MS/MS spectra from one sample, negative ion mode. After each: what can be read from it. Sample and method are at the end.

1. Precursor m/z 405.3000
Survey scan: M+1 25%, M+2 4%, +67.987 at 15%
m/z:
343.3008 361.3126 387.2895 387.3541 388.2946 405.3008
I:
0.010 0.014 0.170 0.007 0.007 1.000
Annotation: C25H41O4-; most likely C25H42O4 as [M-H]-. No structure assigned. Elutes at 6.3 min. Collision energy 30.
Fragment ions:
- 343.3008: C24H39O- (CH2O3 lost)
- 387.2895: C25H39O3- (H2O lost)
- 405.3008: precursor

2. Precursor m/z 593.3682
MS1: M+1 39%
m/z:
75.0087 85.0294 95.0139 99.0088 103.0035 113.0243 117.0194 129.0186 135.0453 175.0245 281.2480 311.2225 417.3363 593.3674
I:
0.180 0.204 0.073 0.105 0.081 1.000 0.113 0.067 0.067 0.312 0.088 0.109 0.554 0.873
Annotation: The ion is C33H53O9-. Elutes at 6.0 min. Collision energy 30.
Fragment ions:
- 75.0087: C2H3O3-
- 85.0294: C4H5O2-
- 95.0139: C5H3O2-
- 99.0088: C4H3O3-
- 103.0035: C3H3O4-
- 113.0243: C5H5O3-
- 117.0194: C4H5O4-
- 129.0186: C5H5O4-
- 135.0453: C8H7O2-
- 175.0245: C6H7O6-
- 281.2480: C18H33O2-
- 311.2225: C18H31O4-
- 417.3363: C27H45O3-
- 593.3674: precursor

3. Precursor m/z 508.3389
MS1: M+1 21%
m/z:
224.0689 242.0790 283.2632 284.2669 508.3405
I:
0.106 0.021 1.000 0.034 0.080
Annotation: C25H51NO7P-; most likely C25H52NO7P as [M-H]-. No structure assigned. Class: Glycerophospholipids. Elutes at 6.3 min. Collision energy 30.
Possible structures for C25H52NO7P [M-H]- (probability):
- CCCCCCCCCCCCCCCCCC(=O)OCC(O)COP(=O)(O)OCCN(C)C (0.47)
- something else (0.53)
Fragment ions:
- 224.0689: C7H15NO5P-
- 283.2632: C18H35O2-
- 508.3405: precursor

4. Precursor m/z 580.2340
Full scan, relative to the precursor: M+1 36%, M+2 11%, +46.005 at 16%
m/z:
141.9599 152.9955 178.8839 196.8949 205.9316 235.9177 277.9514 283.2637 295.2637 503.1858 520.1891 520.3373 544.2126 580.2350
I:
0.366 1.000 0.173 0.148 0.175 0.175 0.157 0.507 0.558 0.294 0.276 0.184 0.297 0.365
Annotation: Unknown. Elutes at 6.1 min. Collision energy 30.

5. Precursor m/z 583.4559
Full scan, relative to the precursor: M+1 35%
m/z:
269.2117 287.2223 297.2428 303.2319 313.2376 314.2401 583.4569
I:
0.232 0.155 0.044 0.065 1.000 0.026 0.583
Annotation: The ion is C34H63O7-. Elutes at 6.1 min. Collision energy 30.
Fragment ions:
- 269.2117: C16H29O3-
- 287.2223: C16H31O4-
- 297.2428: C18H33O3-
- 303.2319: C20H31O2-
- 313.2376: C18H33O4-
- 583.4569: precursor

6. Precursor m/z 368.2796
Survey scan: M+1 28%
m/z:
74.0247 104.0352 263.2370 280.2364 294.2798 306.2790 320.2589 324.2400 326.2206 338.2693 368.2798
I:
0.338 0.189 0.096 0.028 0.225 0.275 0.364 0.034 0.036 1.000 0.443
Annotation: The ion is C21H38NO4-. Elutes at 6.3 min. Collision energy 30.
Fragment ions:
- 74.0247: C2H4NO2-
- 104.0352: C3H6NO3-
- 263.2370: C18H31O-
- 294.2798: C19H36NO- (C2H2O3 lost)
- 306.2790: C20H36NO- (CH2O3 lost)
- 320.2589: C20H34NO2- (CH4O2 lost)
- 338.2693: C20H36NO3- (CH2O lost)
- 368.2798: precursor

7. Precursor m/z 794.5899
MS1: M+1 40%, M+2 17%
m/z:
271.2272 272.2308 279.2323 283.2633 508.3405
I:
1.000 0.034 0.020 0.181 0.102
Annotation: Not annotated. Elutes at 6.3 min. Collision energy 30.

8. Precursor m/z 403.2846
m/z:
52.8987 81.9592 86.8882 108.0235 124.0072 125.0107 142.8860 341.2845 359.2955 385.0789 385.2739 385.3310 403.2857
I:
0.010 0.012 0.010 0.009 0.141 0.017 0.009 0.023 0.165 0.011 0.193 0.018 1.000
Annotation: C25H39O4-; most likely C25H40O4 as [M-H]-. No structure assigned. Elutes at 6.1 min. Collision energy 30.
Fragment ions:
- 341.2845: C24H37O- (CH2O3 lost)
- 359.2955: C24H39O2- (CO2 lost)
- 385.2739: C25H37O3- (H2O lost)
- 403.2857: precursor

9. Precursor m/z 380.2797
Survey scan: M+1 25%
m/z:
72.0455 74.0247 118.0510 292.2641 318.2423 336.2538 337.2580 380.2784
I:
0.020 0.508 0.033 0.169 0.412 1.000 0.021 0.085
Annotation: C22H38NO4-; most likely C22H39NO4 as [M-H]-. No structure assigned. Class: Carboxylic acids and derivatives. Elutes at 6.1 min. Collision energy 30.
Fragment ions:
- 74.0247: C2H4NO2-
- 292.2641: C19H34NO- (C3H4O3 lost)
- 318.2423: C20H32NO2- (C2H6O2 lost)
- 336.2538: C20H34NO3- (C2H4O lost)
- 380.2784: precursor

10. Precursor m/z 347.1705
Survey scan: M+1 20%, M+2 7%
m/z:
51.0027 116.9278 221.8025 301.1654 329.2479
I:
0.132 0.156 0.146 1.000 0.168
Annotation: The ion is C16H27O8-. Elutes at 6.1 min. Collision energy 30.
Fragment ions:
- 301.1654: C15H25O6- (CH2O2 lost)

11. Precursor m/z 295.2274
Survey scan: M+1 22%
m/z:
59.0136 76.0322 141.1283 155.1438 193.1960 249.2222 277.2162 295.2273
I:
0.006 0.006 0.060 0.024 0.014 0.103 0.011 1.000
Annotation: The ion is C18H31O3-. Elutes at 6.2 min. Collision energy 30.
Fragment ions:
- 59.0136: C2H3O2-
- 141.1283: C9H17O-
- 155.1438: C10H19O-
- 193.1960: C14H25-
- 249.2222: C17H29O- (CH2O2 lost)
- 277.2162: C18H29O2- (H2O lost)
- 295.2273: precursor

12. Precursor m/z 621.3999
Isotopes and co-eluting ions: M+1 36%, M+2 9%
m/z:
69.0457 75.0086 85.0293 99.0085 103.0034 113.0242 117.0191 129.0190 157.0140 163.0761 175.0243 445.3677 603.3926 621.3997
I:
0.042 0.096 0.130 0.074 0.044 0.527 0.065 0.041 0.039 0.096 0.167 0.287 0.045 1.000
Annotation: The ion is C35H57O9-. Elutes at 6.3 min. Collision energy 30.
Fragment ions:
- 75.0086: C2H3O3-
- 85.0293: C4H5O2-
- 99.0085: C4H3O3-
- 103.0034: C3H3O4-
- 113.0242: C5H5O3-
- 117.0191: C4H5O4-
- 129.0190: C5H5O4-
- 157.0140: C6H5O5-
- 163.0761: C10H11O2-
- 175.0243: C6H7O6-
- 445.3677: C29H49O3-
- 621.3997: precursor

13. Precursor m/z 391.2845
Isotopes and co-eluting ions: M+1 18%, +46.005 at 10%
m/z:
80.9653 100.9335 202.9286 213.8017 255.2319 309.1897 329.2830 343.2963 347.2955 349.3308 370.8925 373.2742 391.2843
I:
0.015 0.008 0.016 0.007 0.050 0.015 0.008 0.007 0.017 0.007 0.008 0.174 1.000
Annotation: The ion is C24H39O4-. Elutes at 6.1 min. Collision energy 30.
Fragment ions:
- 255.2319: C16H31O2-
- 347.2955: C23H39O2- (CO2 lost)
- 373.2742: C24H37O3- (H2O lost)
- 391.2843: precursor

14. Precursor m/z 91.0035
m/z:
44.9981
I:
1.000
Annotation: The ion is C2H3O4-. Elutes at 6.3 min. Collision energy 30.
Fragment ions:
- 44.9981: CHO2- (CH2O2 lost)

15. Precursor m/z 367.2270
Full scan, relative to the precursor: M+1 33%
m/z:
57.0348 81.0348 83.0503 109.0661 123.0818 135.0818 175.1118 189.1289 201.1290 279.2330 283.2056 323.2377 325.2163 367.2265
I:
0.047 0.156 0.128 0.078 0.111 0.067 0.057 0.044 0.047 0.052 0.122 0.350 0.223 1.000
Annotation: C24H31O3-; most likely C24H32O3 as [M-H]-. No structure assigned. Elutes at 6.3 min. Collision energy 30.
Possible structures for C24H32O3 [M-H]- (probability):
- CCC1CC2=CC(=O)CCC2C2CCC3(CC)C(CCC34C=CC(=O)O4)C12 (0.06)
- CCC1CC2=CC(=O)CCC2C2CCC3(C)C(C4CC4C34CCC(=O)O4)C12 (0.05)
- C=CC1CC2=CC(=O)CCC2C2CCC3(C)C(C(C)CC34CCC(=O)O4)C12 (0.05)
- something else (0.84)
Fragment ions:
- 57.0348: C3H5O-
- 81.0348: C5H5O-
- 83.0503: C5H7O-
- 109.0661: C7H9O-
- 123.0818: C8H11O-
- 135.0818: C9H11O-
- 175.1118: C12H15O-
- 189.1289: C13H17O-
- 201.1290: C14H17O-
- 283.2056: C20H27O- (C4H4O2 lost)
- 323.2377: C23H31O- (CO2 lost)
- 325.2163: C22H29O2- (C2H2O lost)
- 367.2265: precursor

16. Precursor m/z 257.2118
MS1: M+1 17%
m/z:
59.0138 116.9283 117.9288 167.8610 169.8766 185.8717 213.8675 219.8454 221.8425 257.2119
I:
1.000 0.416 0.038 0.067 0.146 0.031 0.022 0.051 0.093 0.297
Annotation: C15H29O3-; most likely C15H30O3 as [M-H]-. No structure assigned. Elutes at 6.0 min. Collision energy 30.
Possible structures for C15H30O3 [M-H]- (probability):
- Pentadecanoic acid, 3-hydroxy-, (S)-, CCCCCCCCCCCCC(O)CC(=O)O (0.24)
- 3-hydroxy-3,7,11-trimethyldodecanoic acid, CC(C)CCCC(C)CCCC(C)(O)CC(=O)O (0.07)
- something else (0.69)
Fragment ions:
- 59.0138: C2H3O2-
- 257.2119: precursor

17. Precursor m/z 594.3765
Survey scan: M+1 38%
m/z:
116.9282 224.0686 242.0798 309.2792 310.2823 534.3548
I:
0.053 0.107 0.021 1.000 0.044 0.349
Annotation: Lipid: LPC 20:1 (C28H56NO7P, [M+HCOO]-). Elutes at 6.4 min. Collision energy 30.
Fragment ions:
- 224.0686: C7H15NO5P-
- 309.2792: C20H37O2-
- 534.3548: C27H53NO7P- (C2H4O2 lost)

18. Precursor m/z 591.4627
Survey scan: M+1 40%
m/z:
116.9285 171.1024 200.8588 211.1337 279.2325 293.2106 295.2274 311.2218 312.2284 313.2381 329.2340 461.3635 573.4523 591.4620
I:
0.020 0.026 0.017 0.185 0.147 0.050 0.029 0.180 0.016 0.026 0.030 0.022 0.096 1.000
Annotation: The ion is C36H63O6-. Class: Fatty Acyls. Elutes at 6.2 min. Collision energy 30.
Fragment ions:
- 171.1024: C9H15O3-
- 211.1337: C12H19O3-
- 279.2325: C18H31O2-
- 295.2274: C18H31O3-
- 311.2218: C18H31O4-
- 313.2381: C18H33O4-
- 461.3635: C29H49O4-
- 573.4523: C36H61O5- (H2O lost)
- 591.4620: precursor

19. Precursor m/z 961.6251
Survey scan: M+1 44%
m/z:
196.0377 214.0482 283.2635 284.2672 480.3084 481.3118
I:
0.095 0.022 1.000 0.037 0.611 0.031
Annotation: The ion is C46H95N2O14P2-. Class: Glycerophospholipids. Elutes at 6.2 min. Collision energy 30.
Fragment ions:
- 196.0377: C5H11NO5P-
- 283.2635: C18H35O2-
- 480.3084: C23H47NO7P-

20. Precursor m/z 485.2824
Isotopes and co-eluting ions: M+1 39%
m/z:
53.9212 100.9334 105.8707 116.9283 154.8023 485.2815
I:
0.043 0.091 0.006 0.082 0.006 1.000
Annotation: Not annotated. Elutes at 6.2 min. Collision energy 30.

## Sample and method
Species: Mus musculus
Instrument: Thermo Orbitrap Exploris 120
Study design: Young mice were gavaged with sodium fluoride at low or high dose or with saline for 8 weeks to test how fluoride affects the intestinal barrier and gut microbiota. Ileal contents were profiled by untargeted metabolomics to link metabolite changes to barrier and cytoskeleton effects.
Material: ileal contents
Dose: 0 mg/kg
Extract: 80% methanol-water
Time: 8 weeks
Treatment: saline control (gavage)
Strain: C57BL/6J
Project: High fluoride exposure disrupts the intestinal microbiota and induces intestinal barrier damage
